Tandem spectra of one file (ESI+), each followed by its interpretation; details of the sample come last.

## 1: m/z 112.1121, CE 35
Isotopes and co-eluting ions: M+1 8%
112.112	999	C7H14N+ precursor
95.086	616	C7H11+
67.055	59	C5H7+
93.070	18
Ion formula C7H14N+; adduct and structure open. Elutes at 0.0 min.

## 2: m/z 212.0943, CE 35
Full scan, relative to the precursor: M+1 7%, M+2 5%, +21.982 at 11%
212.095	999	C7H18NO4S+ precursor
90.092	114	C4H12NO+
123.011	63	C3H7O3S+
168.069	44	C5H14NO3S+
72.081	40	C4H10N+
164.037	14	C5H10NO3S+
58.066	12	C3H8N+
141.021	6	C3H9O4S+
88.076	6	C4H10NO+
Ion formula C7H18NO4S+; adduct and structure open. Likely class: Organic sulfonic acids and derivatives. Elutes at 0.1 min.

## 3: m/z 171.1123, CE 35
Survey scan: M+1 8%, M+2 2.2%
171.113	999	C8H15N2O2+ precursor
125.107	559	C7H13N2+
89.071	153	C3H9N2O+
72.045	103	C3H6NO+
126.091	50	C7H12NO+
154.086	43	C8H12NO2+
83.086	39	C6H11+
114.091	25	C6H12NO+
142.086	24	C7H12NO2+
108.081	17
153.102	14
116.132	12
Ion formula C8H15N2O2+; adduct and structure open. Elutes at 0.1 min.

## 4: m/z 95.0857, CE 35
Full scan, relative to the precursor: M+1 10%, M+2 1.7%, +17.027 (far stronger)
95.086	999	C7H11+ precursor
67.055	512	C5H7+
93.070	113
68.050	54
55.055	51	C4H7+
67.080	17
Ion formula C7H11+; adduct and structure open. Elutes at 0.1 min.

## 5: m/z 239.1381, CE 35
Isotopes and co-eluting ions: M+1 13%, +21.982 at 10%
193.133	999	C11H17N2O+
239.139	251	C12H19N2O3+ precursor
212.128	157	C11H18NO3+
165.138	144	C10H17N2+
176.107	114	C11H14NO+
221.128	73	C12H17N2O2+
148.112	62	C10H14N+
56.050	53	C3H6N+
149.921	50
72.033	48
59.929	42
Ion formula C12H19N2O3+; adduct and structure open. Likely class: Carboxylic acids and derivatives. Elutes at 0.1 min.
Possible structures for C12H18N2O3 [M+H]+ (probability): O=C(O)C1C2CNCC(C2)C2CCCC(=O)N21 4%; 2-amino-6-(2-formyl-5-methylpyrrol-1-yl)hexanoic acid, Cc1ccc(C=O)n1CCCCC(N)C(=O)O (in silico) 4%; O=C(O)C1CC2(CN1)CC1(CCCC1)NC2=O 3%; none of these 89%

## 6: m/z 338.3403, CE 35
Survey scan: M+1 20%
83.086	999	C6H11+
97.102	736	C7H13+
69.070	686	C5H9+
71.086	666	C5H11+
123.117	394
95.086	349	C7H11+
290.043	341
111.081	326	C7H11O+
135.117	311	C10H15+
81.070	300	C6H9+
111.117	282	C8H15+
149.132	280	C11H17+
100.076	275	C5H10NO+
128.883	258
57.071	250	C4H9+
59.057	246
55.914	223
C22H43NO, [M+H]+: FA 22:1 amide or an isomer (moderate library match). Elutes at 0.2 min.

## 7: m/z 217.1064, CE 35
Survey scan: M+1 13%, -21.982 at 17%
155.070	999	C8H11O3+
173.081	699	C8H13O4+
111.044	529	C6H7O2+
217.106	434	C10H17O5+ precursor
129.054	317	C6H9O3+
101.060	239	C5H9O2+
83.050	227	C5H7O+
158.998	170
211.254	166
189.009	165
Likely formula C10H16O5 ([M+H]+, ion C10H17O5+). Elutes at 0.2 min.
Possible structures (probability): Lactone G (AA-DEG), O=C1CCCCC(=O)OCCOCCO1 as [M+H]+ 30%; bis(2-hydroxyethyl) hexanedioate, O=C(CCCCC(=O)OCCO)OCCO as [M+H-H2O]+ 17%; none of these 53%

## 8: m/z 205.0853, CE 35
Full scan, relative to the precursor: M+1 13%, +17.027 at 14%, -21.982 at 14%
149.023	999	C8H5O3+
57.070	53	C4H9+
190.051	52
83.895	48
111.076	43
Ion formula C12H13O3+; adduct and structure open. Elutes at 0.4 min.
Possible structures for C12H14O4 [M+H-H2O]+ (probability): Diethyl phthalate, CCOC(=O)c1ccccc1C(=O)OCC 27%; Monobutyl phthalate, CCCCOC(=O)c1ccccc1C(=O)O 7%; none of these 66%

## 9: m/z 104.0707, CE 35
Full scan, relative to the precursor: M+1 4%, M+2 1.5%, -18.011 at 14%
86.061	999	C4H8NO+
58.066	959	C3H8N+
104.071	820	C4H10NO2+ precursor
60.081	550	C3H10N+
62.930	498
Likely formula C4H9NO2 ([M+H]+, ion C4H10NO2+). Likely class: Carboxylic acids and derivatives. Elutes at 0.4 min.
Possible structures for C4H9NO2 [M+H]+ (probability): 3-aminoisobutanoic acid, CC(CN)C(=O)O 23%; none of these 77%

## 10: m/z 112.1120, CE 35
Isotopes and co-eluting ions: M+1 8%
112.112	999	C7H14N+ precursor
95.086	605	C7H11+
67.055	56	C5H7+
93.070	18
Ion formula C7H14N+; adduct and structure open. Elutes at 0.4 min.

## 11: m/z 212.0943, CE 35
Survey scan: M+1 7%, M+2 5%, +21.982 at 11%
212.095	999	C7H18NO4S+ precursor
90.092	108	C4H12NO+
123.011	60	C3H7O3S+
168.069	42	C5H14NO3S+
72.081	37	C4H10N+
164.037	13	C5H10NO3S+
58.066	10	C3H8N+
141.021	8	C3H9O4S+
Ion formula C7H18NO4S+; adduct and structure open. Likely class: Organic sulfonic acids and derivatives. Elutes at 0.5 min.

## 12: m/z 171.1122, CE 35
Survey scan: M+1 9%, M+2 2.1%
171.112	999	C8H15N2O2+ precursor
125.107	530	C7H13N2+
89.071	144	C3H9N2O+
72.045	126	C3H6NO+
126.091	43	C7H12NO+
154.086	38	C8H12NO2+
114.091	35	C6H12NO+
83.086	29	C6H11+
142.086	28	C7H12NO2+
108.080	13
109.065	11
Ion formula C8H15N2O2+; adduct and structure open. Elutes at 0.5 min.

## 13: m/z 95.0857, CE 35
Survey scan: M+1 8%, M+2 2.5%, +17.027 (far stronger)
95.086	999	C7H11+ precursor
67.055	511	C5H7+
93.070	102
55.055	49	C4H7+
68.050	41
72.944	19
71.908	16
52.079	16
57.925	15
Ion formula C7H11+; adduct and structure open. Elutes at 0.5 min.

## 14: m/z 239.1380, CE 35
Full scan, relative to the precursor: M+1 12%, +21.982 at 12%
193.133	999	C11H17N2O+
239.138	279	C12H19N2O3+ precursor
165.138	222	C10H17N2+
212.128	152	C11H18NO3+
176.107	119	C11H14NO+
166.122	70
189.016	47
112.034	46
59.051	38
Ion formula C12H19N2O3+; adduct and structure open. Likely class: Carboxylic acids and derivatives. Elutes at 0.5 min.
Possible structures for C12H18N2O3 [M+H]+ (probability): O=C(O)C1C2CNCC(C2)C2CCCC(=O)N21 4%; 2-amino-6-(2-formyl-5-methylpyrrol-1-yl)hexanoic acid, Cc1ccc(C=O)n1CCCCC(N)C(=O)O (in silico) 4%; O=C(O)C1CC2(CN1)CC1(CCCC1)NC2=O 3%; none of these 89%

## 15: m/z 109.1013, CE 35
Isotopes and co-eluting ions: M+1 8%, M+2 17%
109.101	999	C8H13+ precursor
67.055	845	C5H7+
81.070	382	C6H9+
79.054	243	C6H7+
Ion formula C8H13+; adduct and structure open. May be an in-source fragment. Elutes at 0.6 min.

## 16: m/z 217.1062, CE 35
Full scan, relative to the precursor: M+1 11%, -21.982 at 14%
155.070	999	C8H11O3+
173.081	473	C8H13O4+
111.044	470	C6H7O2+
129.055	276	C6H9O3+
89.060	193	C4H9O2+
83.050	187	C5H7O+
217.108	181	C10H17O5+ precursor
101.060	181	C5H9O2+
130.107	135
152.176	132
66.964	118
Likely formula C10H16O5 ([M+H]+, ion C10H17O5+). Elutes at 0.6 min.
Possible structures (probability): Lactone G (AA-DEG), O=C1CCCCC(=O)OCCOCCO1 as [M+H]+ 30%; bis(2-hydroxyethyl) hexanedioate, O=C(CCCCC(=O)OCCO)OCCO as [M+H-H2O]+ 17%; none of these 53%

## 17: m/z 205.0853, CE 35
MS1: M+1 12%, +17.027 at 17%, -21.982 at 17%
149.023	999	C8H5O3+
190.049	87
72.968	66
63.063	62
Ion formula C12H13O3+; adduct and structure open. Elutes at 0.8 min.
Possible structures for C12H14O4 [M+H-H2O]+ (probability): Diethyl phthalate, CCOC(=O)c1ccccc1C(=O)OCC 27%; none of these 73%

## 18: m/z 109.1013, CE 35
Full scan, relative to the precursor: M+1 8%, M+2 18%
67.055	999	C5H7+
109.101	866	C8H13+ precursor
81.070	429	C6H9+
Ion formula C8H13+; adduct and structure open. Elutes at 1.4 min.

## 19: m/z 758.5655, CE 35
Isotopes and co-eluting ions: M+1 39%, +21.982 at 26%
184.073	999	C5H15NO4P+
86.097	136	C5H12N+
125.000	57	C2H6O4P+
60.081	26
Lipid: PC 34:2 (C42H80NO8P, [M+H]+). Elutes at 1.7 min.

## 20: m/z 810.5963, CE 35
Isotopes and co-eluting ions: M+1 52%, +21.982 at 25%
184.073	999	C5H15NO4P+
86.097	145	C5H12N+
125.000	62	C2H6O4P+
60.081	25
[M+H]+ of PC 38:4, C46H84NO8P (rule-based lipid annotation). Elutes at 1.7 min.

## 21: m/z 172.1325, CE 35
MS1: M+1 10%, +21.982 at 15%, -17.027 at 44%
109.101	999	C8H13+
67.055	455	C5H7+
155.106	123	C9H15O2+
83.086	68	C6H11+
95.086	62	C7H11+
119.085	61	C9H11+
81.070	50	C6H9+
137.096	43	C9H13O+
111.080	35
93.070	30
59.050	28
71.050	25
91.055	23
85.065	22
Likely formula C9H14O2 ([M+NH4]+, ion C9H18NO2+). Elutes at 1.8 min.

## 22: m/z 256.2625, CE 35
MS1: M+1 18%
256.263	999	C16H34NO+ precursor
88.076	166	C4H10NO+
102.091	107	C5H12NO+
74.061	37	C3H8NO+
71.086	36	C5H11+
116.107	32	C6H14NO+
57.070	29	C4H9+
85.102	19	C6H13+
83.086	15	C6H11+
69.070	13	C5H9+
97.101	12	C7H13+
130.122	10	C7H16NO+
100.076	9	C5H10NO+
144.138	9	C8H18NO+
86.060	8	C4H8NO+
186.185	8	C11H24NO+
71.050	5	C4H7O+
114.091	5
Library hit: Palmitamide; C16H33NO; [M+H]+; CCCCCCCCCCCCCCCC(N)=O. Chain, branch and double-bond positions are not determined. Elutes at 1.8 min.

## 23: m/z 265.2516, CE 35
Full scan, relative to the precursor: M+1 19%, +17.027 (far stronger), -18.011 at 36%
83.086	999	C6H11+
69.070	988	C5H9+
97.101	930	C7H13+
95.086	881	C7H11+
81.070	649	C6H9+
135.117	476	C10H15+
109.101	462	C8H13+
121.101	454	C9H13+
265.252	388	C18H33O+ precursor
67.055	344	C5H7+
111.117	325	C8H15+
149.132	307	C11H17+
247.242	263	C18H31+
107.086	255	C8H11+
93.070	234	C7H9+
123.117	210	C9H15+
111.081	203	C7H11O+
71.086	178	C5H11+
Ion formula C18H33O+; adduct and structure open. Likely class: Fatty Acyls. Elutes at 1.8 min.

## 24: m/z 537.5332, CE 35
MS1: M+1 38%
256.263	999	C16H34NO+
83.086	109	C6H11+
97.101	102	C7H13+
69.070	87	C5H9+
95.086	57	C7H11+
135.117	49	C10H15+
111.117	48	C8H15+
81.070	47	C6H9+
297.290	43	C18H37N2O+
114.091	42	C6H12NO+
121.101	41	C9H13+
247.242	38
100.076	38
71.086	38
109.101	36
282.279	35
88.076	35
149.132	35
Ion formula C34H69N2O2+; adduct and structure open. Likely class: Fatty Acyls. Elutes at 1.8 min.

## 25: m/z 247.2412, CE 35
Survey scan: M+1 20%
135.117	999	C10H15+
121.101	899	C9H13+
247.242	724	C18H31+ precursor
95.086	646	C7H11+
149.132	639	C11H17+
107.086	600	C8H11+
93.070	553	C7H9+
81.070	532	C6H9+
109.101	354	C8H13+
67.055	297	C5H7+
163.148	253	C12H19+
79.055	205	C6H7+
83.086	202	C6H11+
177.163	168	C13H21+
69.070	163	C5H9+
123.117	158	C9H15+
97.102	130	C7H13+
191.180	119	C14H23+
Ion formula C18H31+; adduct and structure open. Elutes at 1.9 min.

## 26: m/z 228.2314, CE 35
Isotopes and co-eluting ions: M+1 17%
228.232	999	C14H30NO+ precursor
88.076	181	C4H10NO+
102.092	109	C5H12NO+
95.086	51	C7H11+
74.061	46	C3H8NO+
116.107	40	C6H14NO+
109.101	34	C8H13+
83.086	31	C6H11+
71.086	29	C5H11+
57.070	27	C4H9+
81.070	27	C6H9+
97.102	21	C7H13+
69.070	21	C5H9+
67.055	18	C5H7+
85.102	15	C6H13+
130.122	14	C7H16NO+
100.076	12	C5H10NO+
144.138	12	C8H18NO+
[M+H]+ of C14H29NO: Tetradecanamide, CCCCCCCCCCCCCC(N)=O, or an isomer much like it. Likely class: Fatty Acyls. Elutes at 1.9 min.
Possible structures for C14H29NO [M+H]+ (probability): Tetradecanamide, CCCCCCCCCCCCCC(N)=O 91%; none of these 9%

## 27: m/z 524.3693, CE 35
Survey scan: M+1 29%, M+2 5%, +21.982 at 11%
184.073	999	C5H15NO4P+
104.107	605	C5H14NO+
86.097	185	C5H12N+
125.000	70	C2H6O4P+
60.081	40
341.304	22
Fragments are those of a lysophosphatidylcholine. Mass fits LPC 18:0, C26H54NO7P, as [M+H]+. Elutes at 1.9 min.

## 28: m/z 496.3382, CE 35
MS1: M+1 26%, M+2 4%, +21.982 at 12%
184.073	999	C5H15NO4P+
104.107	589	C5H14NO+
86.097	182	C5H12N+
125.000	66	C2H6O4P+
60.081	37
313.272	33
[M+H]+ of LPC 16:0, C24H50NO7P (rule-based lipid annotation). Elutes at 2.0 min.

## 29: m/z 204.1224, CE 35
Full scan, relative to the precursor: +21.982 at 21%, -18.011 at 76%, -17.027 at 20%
86.097	999	C5H12N+
87.100	413
158.117	288	C8H16NO2+
87.095	67
72.081	59	C4H10N+
133.151	55
81.074	36
Ion formula C9H18NO4+; adduct and structure open. Likely class: Carboxylic acids and derivatives. Elutes at 2.0 min.

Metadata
Sample origin: Mus musculus
Acquired on: Thermo Q Exactive Orbitrap
Preparation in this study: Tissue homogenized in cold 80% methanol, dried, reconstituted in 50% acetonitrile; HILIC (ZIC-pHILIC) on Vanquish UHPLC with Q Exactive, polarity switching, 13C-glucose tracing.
Material: placenta
Genotype: Akita (diabetic dam)
Method: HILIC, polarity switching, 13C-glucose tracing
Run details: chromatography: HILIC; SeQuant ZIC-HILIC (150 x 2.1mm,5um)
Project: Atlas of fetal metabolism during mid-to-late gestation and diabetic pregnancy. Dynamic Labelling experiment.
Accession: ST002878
